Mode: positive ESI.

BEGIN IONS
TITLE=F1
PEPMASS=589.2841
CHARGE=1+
86.0966 100 C5H12N+
127.0503 12 C5H7N2O2+
132.1020 18 C6H14NO2+
143.1180 11 C7H15N2O+
145.0610 13 C5H9N2O3+
171.1132 3
173.0560 20 C6H9N2O4+
189.1234 8 C8H17N2O3+
240.1346 27 C11H18N3O3+
241.1192 5
258.1451 13 C11H20N3O4+
268.1293 7 C12H18N3O4+
286.1397 17 C12H20N3O5+
304.1501 35 C12H22N3O6+
401.1671 3
417.2340 8
458.1883 5 C18H28N5O9+ (C6H13NO2 lost)
571.2715 5 C24H39N6O10+ (H2O lost)
589.2872 11 C24H41N6O11+ precursor
END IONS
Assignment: Likely formula C24H40N6O11 ([M+H]+, ion C24H41N6O11+). tR 2.3 min.

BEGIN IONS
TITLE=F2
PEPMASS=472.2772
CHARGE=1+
86.0602 51 C4H8NO+
86.0966 9 C5H12N+
143.0817 19 C6H11N2O2+
143.1181 12 C7H15N2O+
171.0766 36 C7H11N2O3+
189.1236 9 C8H17N2O3+
302.1710 100 C13H24N3O5+ (C8H14N2O2 lost)
END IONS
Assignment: Likely formula C21H37N5O7 ([M+H]+, ion C21H38N5O7+). Likely class: Carboxylic acids and derivatives. tR 2.3 min.

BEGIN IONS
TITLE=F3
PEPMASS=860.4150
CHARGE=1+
86.0602 26 C4H8NO+
86.0966 8 C5H12N+
120.0809 7 C8H10N+
127.0866 7
143.0816 19 C6H11N2O2+
155.0817 10
171.0766 59 C7H11N2O3+
177.1027 7 C10H13N2O+
185.0921 4 C8H13N2O3+
188.1034 22 C7H14N3O3+
203.1027 99 C8H15N2O4+
228.0979 4
242.1137 7 C10H16N3O4+
245.1650 5 C15H21N2O+
256.1658 10 C12H22N3O3+
260.1241 17 C10H18N3O5+
284.1603 9 C13H22N3O4+
313.1878 4
341.1836 3
355.1619 6
373.1722 100
460.2560 11
488.2515 8
656.3243 18 C28H46N7O11+
860.4077 5 C39H58N9O13+ precursor
END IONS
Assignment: Likely formula C39H57N9O13 ([M+H]+, ion C39H58N9O13+). Likely class: Polypeptides. tR 2.4 min.

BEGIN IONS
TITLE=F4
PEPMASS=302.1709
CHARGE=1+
86.0603 100 C4H8NO+
86.0967 5 C5H12N+
143.0816 30 C6H11N2O2+ (C7H13NO3 lost)
143.1181 7 C7H15N2O+ (C6H9NO4 lost)
171.0767 41 C7H11N2O3+ (C6H13NO2 lost)
189.1236 8 C8H17N2O3+ (C5H7NO2 lost)
302.1726 42 C13H24N3O5+ precursor
END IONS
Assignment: Likely formula C13H23N3O5 ([M+H]+, ion C13H24N3O5+). Likely class: Carboxylic acids and derivatives. tR 2.4 min.
Candidates for C13H23N3O5 [M+H]+, with the chance of each: 0.10 CC(C)CC(NC(=O)CNC(=O)C1CC(O)CN1)C(=O)O (in silico); 0.06 CCC(C)C(NC(=O)CNC(=O)C1CC(O)CN1)C(=O)O (in silico); 0.84 something else

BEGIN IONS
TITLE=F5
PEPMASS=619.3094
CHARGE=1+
86.0602 21 C4H8NO+
86.0966 26 C5H12N+
120.0809 12 C8H10N+
132.0656 15 C5H10NO3+
143.0817 20 C6H11N2O2+
171.0766 100 C7H11N2O3+
177.1023 11 C10H13N2O+
188.1032 23 C7H14N3O3+
228.0984 3
245.1491 5 C11H21N2O4+
256.1657 15 C12H22N3O3+
284.1604 54 C13H22N3O4+
313.1875 4 C14H25N4O4+
341.1824 6 C15H25N4O5+
375.1661 6
415.2190 31 C18H31N4O7+
460.2557 23
488.2507 24 C24H34N5O6+ (C5H9NO3 lost)
END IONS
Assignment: Likely formula C29H42N6O9 ([M+H]+, ion C29H43N6O9+). Likely class: Carboxylic acids and derivatives. tR 2.5 min.
Candidates for C29H42N6O9 [M+H]+, with the chance of each: 0.12 CC(C)CC(NC(=O)CNC(=O)C1CC(O)CN1C(=O)C(Cc1ccccc1)NC(=O)CN)C(=O)N1CC(O)CC1C(=O)O (in silico); 0.03 CCC(C)C(NC(=O)CNC(=O)C1CC(O)CN1C(=O)C(Cc1ccccc1)NC(=O)CN)C(=O)N1CC(O)CC1C(=O)O (in silico); 0.85 something else

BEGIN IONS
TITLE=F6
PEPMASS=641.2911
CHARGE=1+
91.9095 1
96.9553 1
120.0804 1
171.0760 1
211.0688 1 C7H12N2NaO4+
278.1477 1 C12H21N3NaO3+
324.1529 1 C13H23N3NaO5+
358.1376 1 C16H21N3NaO5+
369.1545 8
397.1494 1
414.1753 2
415.1595 19 C18H24N4NaO6+
434.3310 1
437.2004 3
482.2386 18
528.2437 16 C24H35N5NaO7+ (C5H7NO2 lost)
580.1193 1
594.6782 1
597.2976 1
641.2913 100 C29H42N6NaO9+ precursor
END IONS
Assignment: Likely formula C29H42N6O9 ([M+Na]+, ion C29H42N6NaO9+). Likely class: Carboxylic acids and derivatives. tR 2.5 min.

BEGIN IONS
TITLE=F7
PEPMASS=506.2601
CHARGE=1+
86.0602 69 C4H8NO+
86.0966 4 C5H12N+
120.0809 14 C8H10N+
143.0817 25 C6H11N2O2+
143.1178 3
171.0766 46 C7H11N2O3+
177.1026 10 C10H13N2O+
189.0874 4 C7H13N2O4+
189.1235 9 C8H17N2O3+
302.1709 100 C13H24N3O5+
336.1552 6 C16H22N3O5+ (C8H14N2O2 lost)
END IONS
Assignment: Likely formula C24H35N5O7 ([M+H]+, ion C24H36N5O7+). Likely class: Carboxylic acids and derivatives. tR 2.5 min.

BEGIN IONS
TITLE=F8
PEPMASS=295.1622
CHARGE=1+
128.0471 1
140.0683 5 C5H11NNaO2+ (C8H13NO2 lost)
154.0843 7 C6H13NNaO2+ (C7H11NO2 lost)
182.0792 23 C7H13NNaO3+ (C6H11NO lost)
196.0945 25 C8H15NNaO3+ (C5H9NO lost)
197.7998 1
295.1627 100 C13H24N2NaO4+ precursor
END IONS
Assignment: Likely formula C13H24N2O4 ([M+Na]+, ion C13H24N2NaO4+). Likely class: Carboxylic acids and derivatives. tR 2.5 min.

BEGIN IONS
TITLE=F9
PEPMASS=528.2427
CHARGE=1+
211.0689 6 C7H12N2NaO4+
245.0892 3
358.1375 10 C16H21N3NaO5+ (C8H14N2O2 lost)
415.1589 94 C18H24N4NaO6+ (C6H11NO lost)
528.2427 100 C24H35N5NaO7+ precursor
END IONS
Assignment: Likely formula C24H35N5O7 ([M+Na]+, ion C24H35N5NaO7+). Likely class: Carboxylic acids and derivatives. Another ion of the same compound would help confirm this. tR 2.6 min.

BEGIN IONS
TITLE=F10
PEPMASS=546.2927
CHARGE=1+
86.0601 4
86.0966 32 C5H12N+
120.0809 48 C8H10N+
127.0859 5
132.0659 30 C5H10NO3+
136.0765 5 C8H10NO+
155.0815 100
159.1132 25 C7H15N2O2+
187.1085 18 C8H15N2O3+
201.1238 56 C9H17N2O3+
217.1343 26 C13H17N2O+
229.1183 7 C10H17N2O4+
240.1706 7 C12H22N3O2+
245.1282 25 C14H17N2O2+
268.1649 47 C13H22N3O3+
269.2098 4
298.1402 25 C13H20N3O5+
302.1499 63 C16H20N3O3+
316.1495 6 C13H22N3O6+
387.2390 60
397.2094 9
399.2263 10
415.2322 51 C19H33N3O7+•
493.9785 5
546.2902 27 C27H40N5O7+ precursor
END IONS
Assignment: Likely formula C27H39N5O7 ([M+H]+, ion C27H40N5O7+). tR 2.6 min.

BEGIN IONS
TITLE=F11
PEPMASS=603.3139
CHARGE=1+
86.0602 9 C4H8NO+
86.0965 19 C5H12N+
120.0806 10 C8H10N+
127.0864 15
132.0657 14 C5H10NO3+
155.0815 100
171.0758 11 C7H11N2O3+
172.1081 20 C7H14N3O2+
177.1023 13 C10H13N2O+
240.1709 12 C12H22N3O2+
263.1387 29 C14H19N2O3+
268.1653 48 C13H22N3O3+
325.1867 5
359.1715 7 C18H23N4O4+
399.2243 28 C18H31N4O6+
433.2092 25 C21H29N4O6+ (C8H14N2O2 lost)
444.2601 15
472.2558 20 C24H34N5O5+ (C5H9NO3 lost)
END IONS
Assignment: Likely formula C29H42N6O8 ([M+H]+, ion C29H43N6O8+). tR 2.6 min.

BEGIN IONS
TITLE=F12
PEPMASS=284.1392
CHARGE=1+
130.0652 100 C9H8N+ indolylmethyl (quinolinium)
132.0807 6 C9H10N+ (C7H8N2O2 lost)
170.0602 14 C11H8NO+ (C5H10N2O lost)
284.1389 23 C16H18N3O2+ precursor
END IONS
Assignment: Level 2: cyclo(L-Trp-L-Pro) | C16H17N3O2 | [M+H]+ | O=C1NC(Cc2c[nH]c3ccccc23)C(=O)N2CCCC12. (Organic acids and derivatives > Carboxylic acids and derivatives). tR 2.6 min.

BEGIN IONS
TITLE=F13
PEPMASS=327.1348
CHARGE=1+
84.9566 2
172.0404 24 C5H11NNaO2S+ (C8H13NO2 lost)
196.0944 43 C8H15NNaO3+ (C5H9NOS lost)
214.0510 10 C7H13NNaO3S+ (C6H11NO lost)
228.0471 2
230.0804 3
327.1347 100 C13H24N2NaO4S+ precursor
END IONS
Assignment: Likely formula C13H24N2O4S ([M+Na]+, ion C13H24N2NaO4S+). Likely class: Carboxylic acids and derivatives. tR 2.6 min.
Candidates for C13H24N2O4S [M+Na]+, with the chance of each: 0.05 CSCCC(NC(=O)C(CC(C)C)NC(C)=O)C(=O)O (in silico); 0.04 2-(6-acetamidohexanoylamino)-4-methylsulfanylbutanoic acid, CSCCC(NC(=O)CCCCCNC(C)=O)C(=O)O; 0.03 CCC(C)C(NC(C)=O)C(=O)NC(CCSC)C(=O)O (in silico); 0.88 something else

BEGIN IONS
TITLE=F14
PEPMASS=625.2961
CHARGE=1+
195.0744 2 C7H12N2NaO3+
262.1526 1 C12H21N3NaO2+
308.1575 3
342.1438 1
353.1584 6
381.1526 1
398.1822 2
399.1642 20 C18H24N4NaO5+
419.1918 1
421.2057 3 C18H30N4NaO6+
466.2424 20
494.2391 1
512.2477 16 C24H35N5NaO6+ (C5H7NO2 lost)
581.3074 1 C28H42N6NaO6+ (CO2 lost)
625.2961 100 C29H42N6NaO8+ precursor
END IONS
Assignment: Likely formula C29H42N6O8 ([M+Na]+, ion C29H42N6NaO8+). tR 2.6 min.

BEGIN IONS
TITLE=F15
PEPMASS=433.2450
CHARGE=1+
86.0965 7 C5H12N+
120.0808 47 C8H10N+
127.0867 12
132.1019 5 C6H14NO2+
143.1178 6 C7H15N2O+
155.0816 41
173.0923 6 C7H13N2O3+
189.1235 12 C8H17N2O3+
217.1339 41 C13H17N2O+
245.1286 27 C14H17N2O2+ (C8H16N2O3 lost)
268.1664 3
286.1759 100 C13H24N3O4+ (C9H9NO lost)
302.1502 8 C16H20N3O3+ (C6H13NO2 lost)
320.1613 4
433.2446 55 C22H33N4O5+ precursor
END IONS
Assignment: Likely formula C22H32N4O5 ([M+H]+, ion C22H33N4O5+). Likely class: Polypeptides. tR 2.7 min.
Candidates for C22H32N4O5 [M+H]+, with the chance of each: 0.09 CCC(C)C(NC(=O)CNC(=O)C1CCCN1C(=O)C(N)Cc1ccccc1)C(=O)O (in silico); 0.05 CC(C)CC(NC(=O)CNC(=O)C1CCCN1C(=O)C(N)Cc1ccccc1)C(=O)O (in silico); 0.86 something else

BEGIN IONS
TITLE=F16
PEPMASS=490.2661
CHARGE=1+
120.0807 13 C8H10N+
127.0866 9
155.0815 35
173.0923 3
177.1022 11 C10H13N2O+
189.1235 5 C8H17N2O3+
286.1758 100 C13H24N3O4+
END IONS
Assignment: Likely formula C24H35N5O6 ([M+H]+, ion C24H36N5O6+). Likely class: Polypeptides. tR 2.7 min.

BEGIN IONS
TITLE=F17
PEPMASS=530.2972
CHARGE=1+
86.0967 27 C5H12N+
116.0706 23 C5H10NO2+
120.0808 42 C8H10N+
127.0871 7
143.1187 5 C7H15N2O+
155.0816 100
217.1332 29 C13H17N2O+
229.1549 10 C11H21N2O3+
233.0930 7 C12H13N2O3+
240.1705 22 C12H22N3O2+
245.1282 28 C14H17N2O2+
268.1657 55 C13H22N3O3+
302.1496 89 C16H20N3O3+
303.1518 4
383.2288 7 C18H31N4O5+ (C9H9NO lost)
387.2393 81 C21H31N4O3+ (C6H9NO3 lost)
415.2347 44 C22H31N4O4+ (C5H9NO2 lost)
530.2975 35 C27H40N5O6+ precursor
END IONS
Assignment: Likely formula C27H39N5O6 ([M+H]+, ion C27H40N5O6+). Likely class: Polypeptides. tR 2.8 min.
Candidates for C27H39N5O6 [M+H]+, with the chance of each: 0.13 CCC(C)C(NC(=O)CNC(=O)C1CCCN1C(=O)C(N)Cc1ccccc1)C(=O)N1CCCC1C(=O)O (in silico); 0.06 CC(C)CC(NC(=O)CNC(=O)C1CCCN1C(=O)C(N)Cc1ccccc1)C(=O)N1CCCC1C(=O)O (in silico); 0.81 something else

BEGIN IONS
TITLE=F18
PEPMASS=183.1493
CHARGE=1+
83.0494 4
85.0648 9 C5H9O+ (C5H10N2 lost)
90.9476 7
100.0757 40 C5H10NO+ (C5H9N lost)
113.9637 32
131.9742 10
141.9586 10
148.9771 3
156.1384 100 C9H18NO+ (HCN lost)
159.9692 10
183.1491 15 C10H19N2O+ precursor
END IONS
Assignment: Likely formula C10H18N2O ([M+H]+, ion C10H19N2O+). tR 2.9 min.

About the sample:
Species: Bacillus
MS platform: Q Exactive
Preparation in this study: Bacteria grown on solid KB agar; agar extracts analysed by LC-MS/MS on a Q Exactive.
Study design: Interaction between Pseudomonas sp. 1606 and Bacillus velezensis FZB42 grown on solid KB medium. Monocultures, co-cultures with FZB42 and mutants, and interaction areas were sampled at 24 h and 48 h.
Run details: time: 48 h
Title: Pseud Bac interaction
Repository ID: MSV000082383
